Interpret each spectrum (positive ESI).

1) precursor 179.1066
(59.0501, 9%) [C3H7O+] (81.0707, 9%) [C6H9+ (loss of C5H6O2)] (89.0604, 11%) (91.0548, 12%) [C7H7+ (loss of C4H8O2)] (93.0705, 8%) [C7H9+ (loss of C4H6O2)]
(105.0704, 21%) [C8H9+ (loss of C3H6O2)] (107.0708, 8%) (107.0860, 18%) [C8H11+ (loss of C3H4O2)] (119.0859, 31%) [C9H11+ (loss of C2H4O2)] (121.0652, 8%) [C8H9O+ (loss of C3H6O)]
(133.0652, 17%) [C9H9O+ (loss of C2H6O)] (133.1015, 49%) [C10H13+ (loss of CH2O2)] (134.0965, 11%) (137.0602, 16%) [C8H9O2+ (loss of C3H6)] (137.0964, 29%) [C9H13O+ (loss of C2H2O)]
(151.1121, 14%) [C10H15O+ (loss of CO)] (161.0964, 30%) [C11H13O+ (loss of H2O)] (179.1070, 100%) [precursor]
Annotation?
Ion formula C11H15O2+; adduct and structure open. It comes off at 674 s.

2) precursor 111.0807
(55.0188, 6%) [C3H3O+ (loss of C4H8)] (55.0552, 27%) [C4H7+ (loss of C3H4O)] (57.0344, 5%) [C3H5O+ (loss of C4H6)] (65.0394, 2%) [C5H5+ (loss of C2H6O)] (67.0551, 10%) [C5H7+ (loss of C2H4O)]
(69.0343, 4%) [C4H5O+ (loss of C3H6)] (69.0707, 16%) [C5H9+ (loss of C2H2O)] (79.0185, 3%) (81.0705, 3%) [C6H9+ (loss of CH2O)] (83.0498, 18%) [C5H7O+ (loss of C2H4)]
(83.0862, 7%) [C6H11+ (loss of CO)] (88.0048, 4%) (91.0549, 14%) (93.0339, 3%) (93.0704, 35%) [C7H9+ (loss of H2O)]
(95.0498, 7%) [C6H7O+ (loss of CH4)] (105.0449, 3%) (111.0808, 100%) [precursor]
Best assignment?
Ion formula C7H11O+; adduct and structure open. It comes off at 671 s.

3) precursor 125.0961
(54.0349, 3%) (55.0188, 12%) [C3H3O+ (loss of C5H10)] (55.0552, 70%) [C4H7+ (loss of C4H6O)] (57.0345, 3%) [C3H5O+ (loss of C5H8)] (67.0551, 16%) [C5H7+ (loss of C3H6O)]
(69.0343, 11%) [C4H5O+ (loss of C4H8)] (69.0707, 24%) [C5H9+ (loss of C3H4O)] (79.0550, 30%) [C6H7+ (loss of C2H6O)] (81.0706, 43%) [C6H9+ (loss of C2H4O)] (83.0498, 13%) [C5H7O+ (loss of C3H6)]
(83.0863, 11%) [C6H11+ (loss of C2H2O)] (91.0549, 4%) [C7H7+ (loss of CH6O)] (97.0289, 3%) (97.0654, 7%) [C6H9O+ (loss of C2H4)] (97.1018, 42%) [C7H13+ (loss of CO)]
(105.0704, 3%) (107.0861, 24%) [C8H11+ (loss of H2O)] (125.0964, 100%) [precursor]
What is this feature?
Ion formula C8H13O+; adduct and structure open. It comes off at 673 s.

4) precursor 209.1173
(93.0705, 36%) [C7H9+] (95.0498, 30%) [C6H7O+] (107.0861, 35%) [C8H11+] (121.0652, 57%) [C8H9O+ (loss of C4H8O2)] (121.1016, 56%) [C9H13+ (loss of C3H4O3)]
(123.0809, 35%) [C8H11O+ (loss of C4H6O2)] (124.0761, 89%) (135.0806, 32%) [C9H11O+ (loss of C3H6O2)] (135.1172, 40%) [C10H15+ (loss of C2H2O3)] (145.1015, 37%) [C11H13+ (loss of CH2O2 + H2O)]
(149.0601, 100%) [C9H9O2+ (loss of C3H8O)] (149.0964, 55%) [C10H13O+ (loss of C2H4O2)] (153.0912, 32%) [C9H13O2+ (loss of C3H4O)] (163.1120, 65%) [C11H15O+ (loss of CH2O2)] (177.0552, 32%)
(191.1068, 62%) [C12H15O2+ (loss of H2O)] (191.1435, 36%) (209.1169, 60%) [precursor]
Best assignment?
Ion formula C12H17O3+; adduct and structure open. It comes off at 675 s.

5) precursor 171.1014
(55.0188, 4%) (55.0551, 53%) [C4H7+] (67.0551, 12%) [C5H7+] (69.0343, 7%) [C4H5O+] (69.0707, 16%) [C5H9+]
(79.0550, 14%) [C6H7+ (loss of C3H8O3)] (81.0706, 14%) [C6H9+ (loss of C3H6O3)] (83.0499, 5%) [C5H7O+ (loss of C4H8O2)] (83.0862, 50%) [C6H11+ (loss of C3H4O3)] (91.0549, 3%)
(93.0705, 15%) [C7H9+ (loss of C2H6O3)] (97.1017, 100%) [C7H13+ (loss of C2H2O3)] (107.0860, 24%) [C8H11+ (loss of CH2O2 + H2O)] (111.0809, 32%) [C7H11O+ (loss of C2H4O2)] (125.0964, 39%) [C8H13O+ (loss of CH2O2)]
(135.0807, 4%) (153.0912, 6%) [C9H13O2+ (loss of H2O)] (171.1015, 3%) [precursor]
Which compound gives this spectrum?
Ion formula C9H15O3+; adduct and structure open. Class: Lactones. It comes off at 676 s.

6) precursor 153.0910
(79.0550, 16%) [C6H7+ (loss of C3H6O2)] (91.0549, 11%) [C7H7+ (loss of C2H6O2)] (93.0341, 17%) [C6H5O+ (loss of C3H8O)] (93.0705, 88%) [C7H9+ (loss of C2H4O2)] (95.0498, 25%) [C6H7O+ (loss of C3H6O)]
(95.0862, 9%) [C7H11+ (loss of C2H2O2)] (97.0654, 10%) [C6H9O+ (loss of C3H4O)] (107.0497, 11%) [C7H7O+ (loss of C2H6O)] (107.0861, 39%) [C8H11+ (loss of CH2O2)] (109.1017, 14%) [C8H13+ (loss of CO2)]
(111.0446, 29%) [C6H7O2+ (loss of C3H6)] (111.0809, 100%) [C7H11O+ (loss of C2H2O)] (125.0602, 26%) [C7H9O2+ (loss of C2H4)] (125.0965, 21%) [C8H13O+ (loss of CO)] (135.0444, 22%)
(135.0806, 19%) [C9H11O+ (loss of H2O)] (135.1171, 12%) (153.0913, 36%) [precursor]
What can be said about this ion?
Ion formula C9H13O2+; adduct and structure open. It comes off at 669 s.

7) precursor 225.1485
(99.0447, 56%) [C5H7O2+] (109.0652, 51%) [C7H9O+] (109.1017, 63%) [C8H13+] (111.0446, 51%) [C6H7O2+] (113.0602, 68%) [C6H9O2+]
(119.0860, 68%) [C9H11+] (123.0809, 79%) [C8H11O+] (137.0964, 90%) [C9H13O+ (loss of C4H8O2)] (149.0964, 97%) [C10H13O+ (loss of C3H8O2)] (161.0963, 100%) [C11H13O+ (loss of C2H8O2)]
(165.0914, 94%) [C10H13O2+ (loss of C3H8O)] (175.0395, 47%) (179.1066, 98%) [C11H15O2+ (loss of C2H6O)] (189.0916, 71%) (189.1278, 53%) [C13H17O+ (loss of 2 H2O)]
(207.0658, 72%) (207.1012, 67%) (207.1379, 86%) [C13H19O2+ (loss of H2O)]
Identity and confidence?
Ion formula C13H21O3+; adduct and structure open. It comes off at 677 s.

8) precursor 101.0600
(55.0188, 2%) (55.0552, 96%) [C4H7+ (loss of CH2O2)] (57.0708, 3%) (59.0501, 30%) [C3H7O+ (loss of C2H2O)] (59.0613, 10%)
(60.0453, 2%) (83.0498, 100%) [C5H7O+ (loss of H2O)] (101.0602, 33%) [precursor]
What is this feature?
Ion formula C5H9O2+; adduct and structure open. Class: Lactones. It comes off at 672 s.

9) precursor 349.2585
(67.0551, 34%) [C5H7+] (71.0499, 23%) [C4H7O+] (81.0706, 64%) [C6H9+] (85.0654, 20%) [C5H9O+] (93.0704, 44%) [C7H9+]
(95.0861, 64%) [C7H11+] (107.0860, 46%) [C8H11+] (109.1016, 37%) [C8H13+] (121.1015, 97%) [C9H13+] (125.0964, 23%) [C8H13O+]
(133.1014, 26%) [C10H13+] (135.1171, 84%) [C10H15+] (139.1119, 20%) [C9H15O+] (147.1171, 26%) [C11H15+] (149.1327, 38%) [C11H17+]
(259.2060, 36%) [C18H27O+ (loss of H10O5)] (277.2166, 100%) [C18H29O2+ (loss of H8O4)] (285.1852, 19%)
Which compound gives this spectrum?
Likely formula C18H36O6 ([M+H]+, ion C18H37O6+). Class: Fatty Acyls. It comes off at 668 s.
Ranked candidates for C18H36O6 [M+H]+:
9,10,12,13-Tetrahydroxyoctadecanoic acid, CCCCCC(O)C(O)CC(O)C(O)CCCCCCCC(=O)O (19%)
O=C(O)CCCCCCCC(O)CCC(O)C(O)CCCCCO (in silico) (5%)
other (76%)

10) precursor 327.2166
(67.0551, 35%) [C5H7+] (81.0706, 67%) [C6H9+] (93.0705, 43%) [C7H9+] (95.0861, 47%) [C7H11+] (97.0653, 49%) [C6H9O+]
(99.0810, 36%) [C6H11O+] (107.0860, 48%) [C8H11+] (109.0652, 40%) [C7H9O+] (109.1016, 37%) [C8H13+] (119.0859, 38%) [C9H11+]
(121.1015, 50%) [C9H13+] (123.0808, 52%) [C8H11O+] (125.0964, 55%) [C8H13O+] (131.0858, 31%) [C10H11+] (137.0963, 32%) [C9H13O+]
(221.1538, 33%) (273.1854, 76%) [C18H25O2+ (loss of 3 H2O)] (291.1960, 100%) [C18H27O3+ (loss of 2 H2O)]
What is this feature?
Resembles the [M+H-H2O]+ spectrum of FA 18:2;O3 (m/z 311.2217); the precursor differs by +O. Ion formula C18H31O5+. The formula is firmer than the structure. It comes off at 675 s.

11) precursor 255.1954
(81.0705, 18%) [C6H9+] (95.0860, 42%) [C7H11+] (97.1017, 9%) [C7H13+] (107.0859, 9%) [C8H11+] (109.0652, 15%) [C7H9O+]
(109.1016, 22%) [C8H13+] (111.0444, 100%) [C6H7O2+] (121.1015, 23%) [C9H13+] (123.0807, 15%) [C8H11O+] (123.1171, 16%) [C9H15+]
(139.1119, 25%) [C9H15O+] (149.0963, 9%) (157.1225, 17%) [C9H17O2+ (loss of C6H10O)] (167.1068, 52%) [C10H15O2+ (loss of C5H12O)] (191.1069, 10%)
(219.1022, 11%) (219.1380, 11%) (237.1847, 45%) [C15H25O2+ (loss of H2O)]
Annotation?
Ion formula C15H27O3+; adduct and structure open. It comes off at 662 s.

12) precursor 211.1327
(81.0706, 33%) [C6H9+] (91.0548, 20%) [C7H7+] (105.0340, 21%) [C7H5O+] (105.0703, 22%) [C8H9+] (107.0860, 22%) [C8H11+]
(109.0652, 18%) [C7H9O+] (119.0859, 41%) [C9H11+ (loss of C3H8O3)] (121.1015, 21%) [C9H13+ (loss of C3H6O3)] (123.0808, 19%) [C8H11O+ (loss of C4H8O2)] (123.1171, 22%) [C9H15+ (loss of C3H4O3)]
(133.1014, 30%) [C10H13+ (loss of C2H6O3)] (147.1170, 100%) [C11H15+ (loss of CH2O2 + H2O)] (151.1120, 53%) [C10H15O+ (loss of C2H4O2)] (157.1014, 28%) [C12H13+ (loss of 3 H2O)] (165.1276, 28%) [C11H17O+ (loss of CH2O2)]
(169.0862, 35%) [C9H13O3+ (loss of C3H6)] (175.1121, 34%) [C12H15O+ (loss of 2 H2O)] (193.1226, 31%) [C12H17O2+ (loss of H2O)]
Which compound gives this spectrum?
Ion formula C12H19O3+; adduct and structure open. May be an in-source fragment. It comes off at 666 s.

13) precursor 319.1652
(124.0759, 3%) (126.0917, 2%) (148.0758, 100%) [C9H10NO+] (149.0828, 3%) (166.0864, 96%) [C9H12NO2+]
(176.0708, 3%) (178.0866, 2%) (194.0814, 60%) [C10H12NO3+] (231.1495, 6%) [C14H19N2O+ (loss of C3H4O3)] (259.1445, 5%) [C15H19N2O2+ (loss of C2H4O2)]
(273.1600, 21%) [C16H21N2O2+ (loss of CH2O2)] (283.1443, 2%) (301.1549, 4%)
Annotation?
Likely formula C17H22N2O4 ([M+H]+, ion C17H23N2O4+). It comes off at 676 s.

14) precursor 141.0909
(55.0552, 6%) [C4H7+ (loss of C4H6O2)] (57.0345, 15%) [C3H5O+ (loss of C5H8O)] (57.0708, 7%) [C4H9+ (loss of C4H4O2)] (67.0551, 27%) [C5H7+ (loss of C3H6O2)] (71.0500, 18%) [C4H7O+ (loss of C4H6O)]
(71.0863, 6%) [C5H11+ (loss of C3H2O2)] (79.0549, 6%) [C6H7+ (loss of C2H6O2)] (81.0706, 41%) [C6H9+ (loss of C2H4O2)] (83.0499, 7%) [C5H7O+ (loss of C3H6O)] (95.0498, 12%) [C6H7O+ (loss of C2H6O)]
(95.0861, 100%) [C7H11+ (loss of CH2O2)] (97.0654, 10%) [C6H9O+ (loss of C2H4O)] (99.0446, 6%) [C5H7O2+ (loss of C3H6)] (99.0810, 16%) [C6H11O+ (loss of C2H2O)] (113.0965, 14%) [C7H13O+ (loss of CO)]
(123.0808, 41%) [C8H11O+ (loss of H2O)] (123.1172, 14%) (141.0913, 24%) [precursor]
What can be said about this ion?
Ion formula C8H13O2+; adduct and structure open. It comes off at 676 s.

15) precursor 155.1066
(55.0552, 4%) [C4H7+] (57.0344, 5%) [C3H5O+ (loss of C6H10O)] (67.0551, 43%) [C5H7+ (loss of C4H8O2)] (69.0708, 6%) [C5H9+ (loss of C4H6O2)] (71.0500, 6%) [C4H7O+ (loss of C5H8O)]
(81.0706, 32%) [C6H9+ (loss of C3H6O2)] (83.0498, 4%) [C5H7O+ (loss of C4H8O)] (93.0705, 7%) [C7H9+ (loss of C2H6O2)] (95.0498, 8%) [C6H7O+ (loss of C3H8O)] (95.0861, 30%) [C7H11+ (loss of C2H4O2)]
(97.0654, 7%) [C6H9O+ (loss of C3H6O)] (99.0447, 5%) [C5H7O2+ (loss of C4H8)] (99.0811, 4%) [C6H11O+ (loss of C3H4O)] (109.0654, 13%) [C7H9O+ (loss of C2H6O)] (109.1016, 100%) [C8H13+ (loss of CH2O2)]
(137.0600, 5%) (137.0963, 18%) [C9H13O+ (loss of H2O)] (155.1070, 7%) [precursor]
Identity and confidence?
Likely formula C9H14O2 ([M+H]+, ion C9H15O2+). It comes off at 669 s.
Ranked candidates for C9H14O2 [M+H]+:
5-pent-1-enyloxolan-2-one, CCCC=CC1CCC(=O)O1 (21%)
other (79%)

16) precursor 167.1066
(79.0550, 11%) [C6H7+ (loss of C4H8O2)] (81.0706, 9%) [C6H9+ (loss of C4H6O2)] (83.0498, 22%) [C5H7O+ (loss of C5H8O)] (93.0705, 21%) [C7H9+ (loss of C3H6O2)] (107.0497, 17%) [C7H7O+ (loss of C3H8O)]
(107.0860, 38%) [C8H11+ (loss of C2H4O2)] (109.0653, 22%) [C7H9O+ (loss of C3H6O)] (121.0652, 100%) [C8H9O+ (loss of C2H6O)] (121.1016, 32%) [C9H13+ (loss of CH2O2)] (125.0600, 7%) [C7H9O2+ (loss of C3H6)]
(125.0965, 11%) [C8H13O+ (loss of C2H2O)] (139.1120, 27%) [C9H15O+ (loss of CO)] (149.0239, 10%) (149.0450, 16%) (149.0598, 10%)
(149.0793, 9%) (149.0962, 18%) [C10H13O+ (loss of H2O)] (167.1066, 28%) [precursor]
Identity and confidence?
Ion formula C10H15O2+; adduct and structure open. It comes off at 671 s.

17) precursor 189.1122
(55.0551, 15%) [C4H7+] (67.0550, 8%) [C5H7+] (69.0343, 7%) [C4H5O+] (69.0707, 4%) [C5H9+] (79.0549, 5%) [C6H7+]
(81.0706, 7%) [C6H9+] (83.0861, 29%) [C6H11+] (93.0704, 7%) [C7H9+ (loss of C2H8O4)] (97.1017, 97%) [C7H13+ (loss of C2H4O4)] (107.0859, 21%) [C8H11+ (loss of CH6O4)]
(111.0808, 3%) [C7H11O+ (loss of C2H6O3)] (125.0963, 100%) [C8H13O+ (loss of CH2O2 + H2O)] (126.0997, 2%) (135.0806, 9%) [C9H11O+ (loss of 3 H2O)] (143.1068, 4%) [C8H15O2+ (loss of CH2O2)]
(153.0912, 8%) [C9H13O2+ (loss of 2 H2O)] (171.1018, 14%) [C9H15O3+ (loss of H2O)] (189.1124, 25%) [precursor]
What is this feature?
Level 2: Azelaic acid | C9H16O4 | [M+H]+ | O=C(O)CCCCCCCC(=O)O. Class: Lipids and lipid-like molecules > Fatty Acyls. It comes off at 669 s.

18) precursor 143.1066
(55.0552, 59%) [C4H7+ (loss of C4H8O2)] (57.0708, 5%) [C4H9+ (loss of C4H6O2)] (67.0551, 6%) [C5H7+ (loss of C3H8O2)] (69.0344, 8%) [C4H5O+ (loss of C4H10O)] (69.0707, 30%) [C5H9+ (loss of C3H6O2)]
(71.0500, 9%) [C4H7O+ (loss of C4H8O)] (79.0550, 9%) [C6H7+ (loss of C2H8O2)] (81.0706, 8%) [C6H9+ (loss of C2H6O2)] (83.0499, 7%) [C5H7O+ (loss of C3H8O)] (83.0862, 41%) [C6H11+ (loss of C2H4O2)]
(85.0655, 28%) [C5H9O+ (loss of C3H6O)] (97.0654, 20%) [C6H9O+ (loss of C2H6O)] (97.1018, 100%) [C7H13+ (loss of CH2O2)] (107.0861, 13%) [C8H11+ (loss of 2 H2O)] (125.0601, 8%)
(125.0711, 6%) (125.0965, 26%) [C8H13O+ (loss of H2O)] (143.1069, 11%) [precursor]
Which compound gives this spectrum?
Likely formula C8H14O2 ([M+H]+, ion C8H15O2+). It comes off at 676 s.

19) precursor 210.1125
(81.0706, 4%) (95.0861, 7%) [C7H11+] (105.0340, 4%) [C7H5O+] (107.0860, 5%) [C8H11+] (119.0860, 9%) [C9H11+ (loss of C2H5NO3)]
(123.0808, 7%) [C8H11O+ (loss of C3H5NO2)] (124.0760, 100%) [C7H10NO+ (loss of C4H6O2)] (133.1015, 20%) [C10H13+ (loss of CH3NO3)] (135.1172, 6%) [C10H15+ (loss of CHNO3)] (147.1170, 4%)
(151.1122, 5%) [C10H15O+ (loss of CHNO2)] (164.1069, 19%) [C10H14NO+ (loss of CH2O2)] (165.0914, 8%) [C10H13O2+ (loss of CH3NO)] (175.1485, 21%) (192.0655, 4%)
(192.1019, 16%) [C11H14NO2+ (loss of H2O)] (193.1226, 5%) (210.1127, 51%) [precursor]
What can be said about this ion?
Ion formula C11H16NO3+; adduct and structure open. It comes off at 677 s.

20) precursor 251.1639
(81.0342, 85%) [C5H5O+] (81.0706, 100%) [C6H9+] (91.0548, 44%) [C7H7+] (93.0705, 56%) [C7H9+] (95.0497, 91%) [C6H7O+]
(95.0861, 67%) [C7H11+] (105.0703, 70%) [C8H9+] (107.0860, 65%) [C8H11+] (119.0858, 63%) [C9H11+] (121.1015, 65%) [C9H13+]
(131.0858, 65%) [C10H11+] (133.1014, 48%) [C10H13+] (145.1014, 68%) [C11H13+] (147.1170, 62%) [C11H15+] (187.1486, 65%) [C14H19+ (loss of CH2O2 + H2O)]
(205.1227, 67%) [C13H17O2+ (loss of C2H6O)] (233.1178, 50%) (233.1539, 64%) [C15H21O2+ (loss of H2O)]
Best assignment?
Ion formula C15H23O3+; adduct and structure open. It comes off at 671 s.
Ranked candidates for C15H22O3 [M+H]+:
11-(furan-2-yl)undec-9-enoic acid, O=C(O)CCCCCCCC=CCc1ccco1 (14%)
other (86%)

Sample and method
Sample origin: Mus musculus
Instrument: Q-Exactive
Study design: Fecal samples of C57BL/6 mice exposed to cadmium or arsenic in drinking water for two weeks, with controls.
Strain: C57BL/6
Method: nanoLC Q-Exactive positive DDA
Material: feces
Time: 2 weeks exposure
Medium: drinking water
Project: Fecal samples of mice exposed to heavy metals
